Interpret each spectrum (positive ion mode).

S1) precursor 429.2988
81.0699   36 "C6H9+", 95.0854   60 "C7H11+", 107.0853   31 "C8H11+", 109.1010   50 "C8H13+", 121.1010   31, 137.1322   47 "C10H17+", 149.0960   37 "C10H13O+", 175.0751   74 "C11H11O2+", 193.0856   100 "C11H13O3+", 203.1790   31 "C15H23+", 205.1948   30 "C15H25+", 393.2782   29 "C27H37O2+ (loss of 2 H2O)", 411.2875   34, 429.2982   71 "precursor"
Annotation: Ion formula C27H41O4+; adduct and structure open. It comes off at 367 s.

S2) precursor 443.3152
81.0700   37 "C6H9+", 95.0854   88 "C7H11+", 107.0854   34 "C8H11+", 109.1011   85 "C8H13+", 119.0854   35 "C9H11+", 121.1010   33, 133.1009   34, 135.1165   34, 147.1166   34 "C11H15+", 161.0959   36 "C11H13O+", 203.1791   34 "C15H23+", 213.1273   54 "C15H17O+", 365.2835   100 "C26H37O+ (loss of C2H6O3)", 383.2187   40
Annotation: Ion formula C28H43O4+; adduct and structure open. It comes off at 368 s.

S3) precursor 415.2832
81.0699   38 "C6H9+", 95.0854   63 "C7H11+", 109.1010   49 "C8H13+", 121.1010   28, 123.1166   31, 135.1166   23, 137.1324   31 "C10H17+", 149.1324   27 "C11H17+", 163.1479   33 "C12H19+", 191.1792   47 "C14H23+", 265.1402   28, 369.2780   22 "C25H37O2+ (loss of CH2O2)", 379.2617   28 "C26H35O2+ (loss of 2 H2O)", 397.2722   100 "C26H37O3+ (loss of H2O)"
Annotation: Ion formula probably C26H39O4+. It comes off at 369 s.

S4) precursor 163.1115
79.0543   10 "C6H7+ (loss of C5H8O)", 81.0699   8 "C6H9+ (loss of C5H6O)", 91.0541   9 "C7H7+ (loss of C4H8O)", 93.0698   24 "C7H9+ (loss of C4H6O)", 95.0490   28 "C6H7O+ (loss of C5H8)", 105.0697   13 "C8H9+ (loss of C3H6O)", 107.0490   20 "C7H7O+ (loss of C4H8)", 107.0854   18 "C8H11+ (loss of C3H4O)", 119.0854   10 "C9H11+ (loss of C2H4O)", 121.0646   96 "C8H9O+ (loss of C3H6)", 133.1009   11, 135.1165   16, 145.1010   30 "C11H13+ (loss of H2O)", 163.1115   100 "precursor"
Annotation: Ion formula C11H15O+; adduct and structure open. It comes off at 370 s.

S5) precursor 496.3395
86.0964   11 "C5H12N+", 95.0854   5 "C7H11+", 104.1069   6 "C5H14NO+", 124.9996   4 "C2H6O4P+", 152.0705   7 "C8H10NO2+", 166.0860   17 "C9H12NO2+", 178.0860   6 "C10H12NO2+", 180.1017   7 "C10H14NO2+", 184.0731   100 "C5H15NO4P+", 192.1015   5 "C11H14NO2+", 236.1490   6, 284.1642   6, 436.3208   20, 496.3426   24 "precursor"
Annotation: Lipid: LPC 16:0 (C24H50NO7P, [M+H]+). It comes off at 371 s.

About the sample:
Source given for the study: environmental samples
Instrument: Q Exactive
Study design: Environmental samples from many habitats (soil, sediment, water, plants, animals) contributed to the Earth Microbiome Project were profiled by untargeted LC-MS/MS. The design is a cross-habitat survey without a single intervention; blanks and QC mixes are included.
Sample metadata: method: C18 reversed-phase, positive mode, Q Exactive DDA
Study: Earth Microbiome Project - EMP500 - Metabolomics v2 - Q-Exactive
